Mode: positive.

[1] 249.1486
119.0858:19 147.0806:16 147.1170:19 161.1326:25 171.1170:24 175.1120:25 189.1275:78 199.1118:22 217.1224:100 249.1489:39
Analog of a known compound (CC1C(=O)OC2C1CCC1(C)C(=O)C(=O)C(O)C(C)C21); mass difference -31.9898, -O2. Ion C15H21O3+, neutral C15H20O3. Likely change: two oxygens fewer. The scaffold is a hypothesis. Observed at 9.6 min.
Assigned peaks: 249.1489 = precursor; 217.1224 = C14H17O2+ (CH4O lost); 199.1118 = C14H15O+ (CH6O2 lost); 189.1275 = C13H17O+ (C2H4O2 lost); 175.1120 = C12H15O+ (C3H6O2 lost); 171.1170 = C13H15+ (C2H6O3 lost); 161.1326 = C12H17+ (C3H4O3 lost); 147.1170 = C11H15+; 147.0806 = C10H11O+; 119.0858 = C9H11+

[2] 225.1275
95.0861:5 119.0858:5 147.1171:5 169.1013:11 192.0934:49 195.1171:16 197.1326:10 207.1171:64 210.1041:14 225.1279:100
The ion is C16H17O+. Confidence 0.99. Observed at 9.7 min.
Assigned peaks: 225.1279 = precursor; 210.1041 = C15H14O+•; 207.1171 = C16H15+ (H2O lost); 197.1326 = C15H17+ (CO lost); 195.1171 = C15H15+ (CH2O lost); 192.0934 = C15H12+•; 169.1013 = C13H13+ (C3H4O lost); 119.0858 = C9H11+; 95.0861 = C7H11+

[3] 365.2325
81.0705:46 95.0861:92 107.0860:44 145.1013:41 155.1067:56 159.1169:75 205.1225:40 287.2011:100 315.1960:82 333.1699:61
The ion is C21H33O5+. Confidence 0.91. Observed at 9.7 min.
Assigned peaks: 315.1960 = C20H27O3+ (CH6O2 lost); 287.2011 = C19H27O2+ (C2H6O3 lost); 205.1225 = C13H17O2+; 159.1169 = C12H15+; 155.1067 = C9H15O2+; 145.1013 = C11H13+; 107.0860 = C8H11+; 95.0861 = C7H11+; 81.0705 = C6H9+

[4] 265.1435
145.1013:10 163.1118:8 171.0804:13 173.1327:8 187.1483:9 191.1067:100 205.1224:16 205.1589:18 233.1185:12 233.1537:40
C15H21O4+; most likely C15H20O4 as [M+H]+. No structure assigned. Confidence 0.88. Observed at 10.0 min.
Assigned peaks: 233.1185 = C14H17O3+ (CH4O lost); 205.1224 = C13H17O2+ (C2H4O2 lost); 191.1067 = C12H15O2+ (C3H6O2 lost); 187.1483 = C14H19+ (CH2O4 lost); 173.1327 = C13H17+ (C2H4O4 lost); 171.0804 = C12H11O+ (C3H10O3 lost); 163.1118 = C11H15O+; 145.1013 = C11H13+

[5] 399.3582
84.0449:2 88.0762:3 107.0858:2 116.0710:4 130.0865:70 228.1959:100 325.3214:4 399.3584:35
C23H47N2O3+; most likely C23H46N2O3 as [M+H]+. No structure assigned. Confidence 0.90. Observed at 10.0 min.
Assigned peaks: 399.3584 = precursor; 228.1959 = C13H26NO2+; 130.0865 = C6H12NO2+; 116.0710 = C5H10NO2+

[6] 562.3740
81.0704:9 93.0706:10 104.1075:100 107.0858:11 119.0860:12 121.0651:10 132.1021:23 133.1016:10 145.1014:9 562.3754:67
Ion formula probably C32H52NO7+. Confidence 0.83. Observed at 10.0 min.
Assigned peaks: 562.3754 = precursor; 145.1014 = C11H13+; 133.1016 = C10H13+; 132.1021 = C6H14NO2+; 121.0651 = C8H9O+; 119.0860 = C9H11+; 107.0858 = C8H11+; 104.1075 = C5H14NO+; 93.0706 = C7H9+; 81.0704 = C6H9+

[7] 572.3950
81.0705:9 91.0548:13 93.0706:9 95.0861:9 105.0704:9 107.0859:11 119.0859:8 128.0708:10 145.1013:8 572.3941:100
The ion is C34H54NO6+. Confidence 0.91. Observed at 10.0 min.
Assigned peaks: 572.3941 = precursor; 145.1013 = C11H13+; 128.0708 = C6H10NO2+; 119.0859 = C9H11+; 107.0859 = C8H11+; 105.0704 = C8H9+; 95.0861 = C7H11+; 93.0706 = C7H9+; 91.0548 = C7H7+; 81.0705 = C6H9+

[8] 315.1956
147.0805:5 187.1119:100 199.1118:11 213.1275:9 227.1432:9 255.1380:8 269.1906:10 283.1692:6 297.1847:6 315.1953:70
Formula C20H26O3, ion [M+H]+. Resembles 1,4a-dimethyl-9-oxo-7-propan-2-yl-3,4,10,10a-tetrahydro-2H-phenanthrene-1-carboxylic acid (CC(C)c1ccc2c(c1)C(=O)CC1C(C)(C(=O)O)CCCC21C) but not peak for peak; possibly an isomer. Observed at 10.1 min.
Assigned peaks: 315.1953 = precursor; 269.1906 = C19H25O+ (CH2O2 lost); 227.1432 = C16H19O+ (C4H8O2 lost); 213.1275 = C15H17O+; 199.1118 = C14H15O+; 187.1119 = C13H15O+; 147.0805 = C10H11O+

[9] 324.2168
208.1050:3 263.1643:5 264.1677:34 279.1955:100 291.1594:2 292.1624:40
The ion is C18H30NO4+. Confidence 0.99. Observed at 10.1 min.
Assigned peaks: 279.1955 = C17H27O3+ (CH3NO lost); 263.1643 = C16H23O3+ (C2H7NO lost)

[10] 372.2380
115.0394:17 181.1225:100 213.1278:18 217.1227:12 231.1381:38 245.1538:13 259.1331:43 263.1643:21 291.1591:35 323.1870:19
C19H34NO6+; most likely C19H30O6 as [M+NH4]+. No structure assigned. Confidence 0.97. Observed at 10.2 min.
Assigned peaks: 323.1870 = C18H27O5+ (CH7NO lost); 291.1591 = C17H23O4+ (C2H11NO2 lost); 263.1643 = C16H23O3+; 259.1331 = C16H19O3+; 245.1538 = C16H21O2+; 181.1225 = C11H17O2+; 115.0394 = C5H7O3+

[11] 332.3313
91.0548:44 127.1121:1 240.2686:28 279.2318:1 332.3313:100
The ion is C23H42N+. Confidence 1.00. Observed at 10.4 min.
Assigned peaks: 332.3313 = precursor; 240.2686 = C16H34N+ (C7H8 lost); 91.0548 = C7H7+

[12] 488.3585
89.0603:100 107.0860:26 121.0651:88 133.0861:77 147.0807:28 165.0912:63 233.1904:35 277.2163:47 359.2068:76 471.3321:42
The ion is C26H50NO7+. Class: Benzene and substituted derivatives. Confidence 1.00. Observed at 10.4 min.
Assigned peaks: 471.3321 = C26H47O7+ (NH3 lost); 359.2068 = C18H31O7+; 233.1904 = C16H25O+; 165.0912 = C10H13O2+; 147.0807 = C10H11O+; 121.0651 = C8H9O+; 107.0860 = C8H11+

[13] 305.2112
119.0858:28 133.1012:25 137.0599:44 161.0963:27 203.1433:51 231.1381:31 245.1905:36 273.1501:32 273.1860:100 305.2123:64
The ion is C19H29O3+. Confidence 1.00. Observed at 10.5 min.
Assigned peaks: 305.2123 = precursor; 273.1860 = C18H25O2+ (CH4O lost); 245.1905 = C17H25O+ (C2H4O2 lost); 231.1381 = C15H19O2+ (C4H10O lost); 203.1433 = C14H19O+; 161.0963 = C11H13O+; 137.0599 = C8H9O2+; 133.1012 = C10H13+; 119.0858 = C9H11+

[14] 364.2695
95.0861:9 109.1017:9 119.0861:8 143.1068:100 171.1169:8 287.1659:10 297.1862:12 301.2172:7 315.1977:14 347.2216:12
C18H38NO6+; most likely C18H34O6 as [M+NH4]+. No structure assigned. Confidence 0.91. Observed at 10.5 min.
Assigned peaks: 171.1169 = C13H15+; 143.1068 = C8H15O2+; 119.0861 = C9H11+; 109.1017 = C8H13+; 95.0861 = C7H11+

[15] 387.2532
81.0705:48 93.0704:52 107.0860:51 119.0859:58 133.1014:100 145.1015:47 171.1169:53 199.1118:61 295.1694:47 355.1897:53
The ion is C24H35O4+. Confidence 0.96. Observed at 10.6 min.
Assigned peaks: 199.1118 = C14H15O+; 171.1169 = C13H15+; 145.1015 = C11H13+; 133.1014 = C10H13+; 119.0859 = C9H11+; 107.0860 = C8H11+; 93.0704 = C7H9+; 81.0705 = C6H9+
Structure candidates for C24H34O4 [M+H]+, most likely first: CC=C(C)C(O)C(C)=CC(C)=CC=CC=CC1(C)C2OC(=O)C1(C)C(O)C2C (in silico) 0.05; COC1OC2CCC3C2C2C4C5C(C6CCC7OC(OC)C(C)(C34)C5C76)C12C 0.05; not listed 0.90

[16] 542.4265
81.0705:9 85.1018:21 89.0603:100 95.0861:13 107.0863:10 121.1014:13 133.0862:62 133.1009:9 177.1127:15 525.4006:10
C27H60NO9+; most likely C27H56O9 as [M+NH4]+. No structure assigned. Class: Organooxygen compounds. Confidence 0.94. Observed at 10.6 min.
Assigned peaks: 525.4006 = C27H57O9+ (NH3 lost); 177.1127 = C8H17O4+; 133.1009 = C10H13+; 133.0862 = C6H13O3+; 121.1014 = C9H13+; 107.0863 = C8H11+; 95.0861 = C7H11+; 89.0603 = C4H9O2+; 85.1018 = C6H13+; 81.0705 = C6H9+
Structure candidates for C27H56O9 [M+NH4]+, most likely first: CCCCCCCCCCCOCCOCCOCCOCCOCCOCCOCCOCCO 0.52; not listed 0.48

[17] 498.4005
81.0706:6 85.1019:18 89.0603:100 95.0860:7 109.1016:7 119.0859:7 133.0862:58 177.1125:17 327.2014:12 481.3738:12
C25H56NO8+; most likely C25H52O8 as [M+NH4]+. No structure assigned. Confidence 0.96. Observed at 10.6 min.
Assigned peaks: 481.3738 = C25H53O8+ (NH3 lost); 327.2014 = C14H31O8+; 177.1125 = C8H17O4+; 133.0862 = C6H13O3+; 119.0859 = C9H11+; 109.1016 = C8H13+; 95.0860 = C7H11+; 89.0603 = C4H9O2+; 85.1019 = C6H13+; 81.0706 = C6H9+
Structure candidates for C25H52O8 [M+NH4]+, most likely first: CCCCCCCCCCCOCCOCCOCCOCCOCCOCCOCCO 0.37; not listed 0.63

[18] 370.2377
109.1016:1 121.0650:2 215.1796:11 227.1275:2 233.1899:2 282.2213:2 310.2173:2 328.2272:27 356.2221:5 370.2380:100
The ion is C23H32NO3+. Confidence 1.00. Observed at 10.6 min.
Assigned peaks: 370.2380 = precursor; 356.2221 = C22H30NO3+ (CH2 lost); 328.2272 = C21H30NO2+ (C2H2O lost); 310.2173 = C21H28NO+ (C2H4O2 lost); 233.1899 = C16H25O+; 215.1796 = C16H23+; 121.0650 = C8H9O+; 109.1016 = C8H13+

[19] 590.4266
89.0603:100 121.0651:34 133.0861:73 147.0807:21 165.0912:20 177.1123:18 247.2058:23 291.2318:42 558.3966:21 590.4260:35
The ion is C31H60NO9+. Confidence 1.00. Observed at 10.7 min.
Assigned peaks: 590.4260 = precursor; 291.2318 = C19H31O2+; 247.2058 = C17H27O+; 165.0912 = C10H13O2+; 147.0807 = C10H11O+; 121.0651 = C8H9O+

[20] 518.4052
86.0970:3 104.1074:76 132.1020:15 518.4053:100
The ion is C28H56NO7+. Confidence 0.98. Observed at 10.7 min.
Assigned peaks: 518.4053 = precursor; 132.1020 = C6H14NO2+; 104.1074 = C5H14NO+

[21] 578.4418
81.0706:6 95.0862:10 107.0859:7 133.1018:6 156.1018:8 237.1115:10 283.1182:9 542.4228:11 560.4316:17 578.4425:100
The ion is C34H60NO6+. Confidence 0.99. Observed at 10.7 min.
Assigned peaks: 578.4425 = precursor; 560.4316 = C34H58NO5+ (H2O lost); 542.4228 = C34H56NO4+ (2 H2O lost); 283.1182 = C14H19O6+; 156.1018 = C8H14NO2+; 133.1018 = C10H13+; 107.0859 = C8H11+; 95.0862 = C7H11+; 81.0706 = C6H9+

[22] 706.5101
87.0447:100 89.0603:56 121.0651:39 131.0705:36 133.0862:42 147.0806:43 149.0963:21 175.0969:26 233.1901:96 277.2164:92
C37H72NO11+; most likely C37H68O11 as [M+NH4]+. No structure assigned. Confidence 0.93. Observed at 10.8 min.
Assigned peaks: 277.2164 = C18H29O2+; 233.1901 = C16H25O+; 175.0969 = C8H15O4+; 149.0963 = C10H13O+; 147.0806 = C10H11O+; 131.0705 = C6H11O3+; 121.0651 = C8H9O+; 87.0447 = C4H7O2+

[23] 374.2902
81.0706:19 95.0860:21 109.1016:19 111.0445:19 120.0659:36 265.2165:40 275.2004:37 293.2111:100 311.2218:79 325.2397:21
The ion is C20H40NO5+. Confidence 1.00. Observed at 10.8 min.
Assigned peaks: 311.2218 = C18H31O4+ (C2H9NO lost); 293.2111 = C18H29O3+ (C2H11NO2 lost); 275.2004 = C18H27O2+ (C2H13NO3 lost); 265.2165 = C17H29O2+; 111.0445 = C6H7O2+; 109.1016 = C8H13+; 95.0860 = C7H11+; 81.0706 = C6H9+

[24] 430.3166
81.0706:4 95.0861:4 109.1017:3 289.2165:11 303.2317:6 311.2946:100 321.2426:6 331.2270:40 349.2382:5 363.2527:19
C23H44NO6+; most likely C23H40O6 as [M+NH4]+. No structure assigned. Confidence 0.97. Observed at 10.8 min.
Assigned peaks: 349.2382 = C21H33O4+ (C2H11NO2 lost); 331.2270 = C21H31O3+ (C2H13NO3 lost); 321.2426 = C20H33O3+; 311.2946 = C20H39O2+; 303.2317 = C20H31O2+; 95.0861 = C7H11+

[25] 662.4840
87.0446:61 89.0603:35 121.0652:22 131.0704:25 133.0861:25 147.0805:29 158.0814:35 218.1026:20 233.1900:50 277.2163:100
The ion is C35H68NO10+. Confidence 0.97. Observed at 10.8 min.
Assigned peaks: 277.2163 = C18H29O2+; 233.1900 = C16H25O+; 218.1026 = C9H16NO5+; 158.0814 = C7H12NO3+; 147.0805 = C10H11O+; 131.0704 = C6H11O3+; 121.0652 = C8H9O+; 87.0446 = C4H7O2+

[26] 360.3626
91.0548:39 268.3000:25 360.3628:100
The ion is C25H46N+. Confidence 1.00. Observed at 10.8 min.
Assigned peaks: 360.3628 = precursor; 268.3000 = C18H38N+ (C7H8 lost); 91.0548 = C7H7+

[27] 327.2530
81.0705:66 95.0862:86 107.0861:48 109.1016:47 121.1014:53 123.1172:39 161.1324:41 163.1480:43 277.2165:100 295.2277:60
C19H35O4+; most likely C19H34O4 as [M+H]+. No structure assigned. Confidence 0.73. Observed at 10.8 min.
Assigned peaks: 295.2277 = C18H31O3+ (CH4O lost); 277.2165 = C18H29O2+ (CH6O2 lost); 163.1480 = C12H19+; 161.1324 = C12H17+; 123.1172 = C9H15+; 121.1014 = C9H13+; 109.1016 = C8H13+; 107.0861 = C8H11+; 95.0862 = C7H11+; 81.0705 = C6H9+

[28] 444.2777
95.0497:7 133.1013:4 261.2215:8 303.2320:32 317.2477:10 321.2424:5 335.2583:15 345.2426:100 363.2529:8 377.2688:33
Ion formula probably C23H42NO5S+. Confidence 0.78. Observed at 10.9 min.
Assigned peaks: 377.2688 = C23H37O4+ (H5NOS lost); 363.2529 = C22H35O4+ (CH7NOS lost); 345.2426 = C22H33O3+ (CH9NO2S lost); 335.2583 = C21H35O3+; 321.2424 = C20H33O3+; 317.2477 = C21H33O2+; 303.2320 = C20H31O2+; 261.2215 = C18H29O+; 95.0497 = C6H7O+

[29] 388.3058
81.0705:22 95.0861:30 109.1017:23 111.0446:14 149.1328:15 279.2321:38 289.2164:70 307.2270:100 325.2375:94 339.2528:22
C21H42NO5+; most likely C21H38O5 as [M+NH4]+. No structure assigned. Confidence 0.97. Observed at 10.9 min.
Assigned peaks: 339.2528 = C20H35O4+ (CH7NO lost); 325.2375 = C19H33O4+ (C2H9NO lost); 307.2270 = C19H31O3+ (C2H11NO2 lost); 289.2164 = C19H29O2+ (C2H13NO3 lost); 279.2321 = C18H31O2+; 149.1328 = C11H17+; 111.0446 = C6H7O2+; 109.1017 = C8H13+; 95.0861 = C7H11+; 81.0705 = C6H9+

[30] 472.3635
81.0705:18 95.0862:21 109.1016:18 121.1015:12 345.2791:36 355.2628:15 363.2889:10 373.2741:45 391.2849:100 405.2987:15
C26H50NO6+; most likely C26H46O6 as [M+NH4]+. No structure assigned. Confidence 0.98. Observed at 10.9 min.
Assigned peaks: 391.2849 = C24H39O4+ (C2H11NO2 lost); 373.2741 = C24H37O3+ (C2H13NO3 lost); 345.2791 = C23H37O2+; 121.1015 = C9H13+; 109.1016 = C8H13+; 95.0862 = C7H11+; 81.0705 = C6H9+

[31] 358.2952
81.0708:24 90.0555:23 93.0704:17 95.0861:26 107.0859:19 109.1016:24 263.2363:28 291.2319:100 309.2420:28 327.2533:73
The ion is C20H40NO4+. Confidence 1.00. Observed at 10.9 min.
Assigned peaks: 327.2533 = C19H35O4+ (CH5N lost); 291.2319 = C19H31O2+ (CH9NO2 lost); 109.1016 = C8H13+; 107.0859 = C8H11+; 95.0861 = C7H11+; 93.0704 = C7H9+; 81.0708 = C6H9+

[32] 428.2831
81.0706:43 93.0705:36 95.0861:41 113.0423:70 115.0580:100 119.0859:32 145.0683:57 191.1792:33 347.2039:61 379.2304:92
C23H42NO4S+; most likely C23H38O4S as [M+NH4]+. No structure assigned. Confidence 0.96. Observed at 10.9 min.
Assigned peaks: 379.2304 = C22H35O3S+ (CH7NO lost); 347.2039 = C21H31O2S+ (C2H11NO2 lost); 191.1792 = C14H23+; 145.0683 = C7H13OS+; 119.0859 = C9H11+; 115.0580 = C6H11S+; 113.0423 = C6H9S+; 95.0861 = C7H11+; 93.0705 = C7H9+; 81.0706 = C6H9+

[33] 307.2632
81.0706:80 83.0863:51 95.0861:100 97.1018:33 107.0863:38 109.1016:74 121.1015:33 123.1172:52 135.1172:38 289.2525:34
The ion is C20H35O2+. Confidence 1.00. Observed at 10.9 min.
Assigned peaks: 289.2525 = C20H33O+ (H2O lost); 135.1172 = C10H15+; 123.1172 = C9H15+; 121.1015 = C9H13+; 109.1016 = C8H13+; 107.0863 = C8H11+; 97.1018 = C7H13+; 95.0861 = C7H11+; 83.0863 = C6H11+; 81.0706 = C6H9+

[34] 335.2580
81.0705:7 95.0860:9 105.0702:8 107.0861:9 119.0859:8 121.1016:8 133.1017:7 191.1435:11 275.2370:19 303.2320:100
The ion is C21H35O3+. Confidence 1.00. Observed at 11.0 min.
Assigned peaks: 303.2320 = C20H31O2+ (CH4O lost); 275.2370 = C19H31O+ (C2H4O2 lost); 191.1435 = C13H19O+; 133.1017 = C10H13+; 121.1016 = C9H13+; 119.0859 = C9H11+; 107.0861 = C8H11+; 105.0702 = C8H9+; 95.0860 = C7H11+; 81.0705 = C6H9+

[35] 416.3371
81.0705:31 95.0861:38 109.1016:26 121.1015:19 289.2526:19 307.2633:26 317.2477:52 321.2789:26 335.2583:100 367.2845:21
C23H46NO5+; most likely C23H42O5 as [M+NH4]+. No structure assigned. Confidence 0.97. Observed at 11.0 min.
Assigned peaks: 367.2845 = C22H39O4+ (CH7NO lost); 335.2583 = C21H35O3+ (C2H11NO2 lost); 321.2789 = C21H37O2+ (C2H9NO3 lost); 317.2477 = C21H33O2+ (C2H13NO3 lost); 307.2633 = C20H35O2+; 289.2526 = C20H33O+; 121.1015 = C9H13+; 109.1016 = C8H13+; 95.0861 = C7H11+; 81.0705 = C6H9+

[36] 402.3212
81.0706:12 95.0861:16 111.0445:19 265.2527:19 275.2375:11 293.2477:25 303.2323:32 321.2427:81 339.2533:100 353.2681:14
C22H44NO5+; most likely C22H40O5 as [M+NH4]+. No structure assigned. Confidence 0.98. Observed at 11.1 min.
Assigned peaks: 339.2533 = C20H35O4+ (C2H9NO lost); 321.2427 = C20H33O3+ (C2H11NO2 lost); 303.2323 = C20H31O2+ (C2H13NO3 lost); 293.2477 = C19H33O2+; 275.2375 = C19H31O+; 265.2527 = C18H33O+; 111.0445 = C6H7O2+; 95.0861 = C7H11+; 81.0706 = C6H9+

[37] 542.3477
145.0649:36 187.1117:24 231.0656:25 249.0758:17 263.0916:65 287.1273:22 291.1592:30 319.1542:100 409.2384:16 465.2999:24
C32H48NO6+; most likely C32H44O6 as [M+NH4]+. No structure assigned. Confidence 0.99. Observed at 11.2 min.
Assigned peaks: 465.2999 = C30H41O4+ (C2H7NO2 lost); 409.2384 = C26H33O4+; 319.1542 = C18H23O5+; 291.1592 = C17H23O4+; 263.0916 = C14H15O5+; 249.0758 = C13H13O5+; 231.0656 = C13H11O4+; 187.1117 = C13H15O+; 145.0649 = C10H9O+

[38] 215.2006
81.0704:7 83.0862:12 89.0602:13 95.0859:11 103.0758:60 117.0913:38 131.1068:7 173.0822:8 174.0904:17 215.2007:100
C13H27O2+; most likely C13H26O2 as [M+H]+. No structure assigned. Confidence 0.97. Observed at 11.2 min.
Assigned peaks: 215.2007 = precursor; 131.1068 = C7H15O2+ (C6H12 lost); 117.0913 = C6H13O2+ (C7H14 lost); 103.0758 = C5H11O2+; 95.0859 = C7H11+; 83.0862 = C6H11+; 81.0704 = C6H9+

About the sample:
Source given for the study: environmental samples
MS platform: Q Exactive
Run details: material: seawater dissolved organic matter; setting: California Current Ecosystem, open ocean; extract: solid-phase extraction, PPL cartridge
Data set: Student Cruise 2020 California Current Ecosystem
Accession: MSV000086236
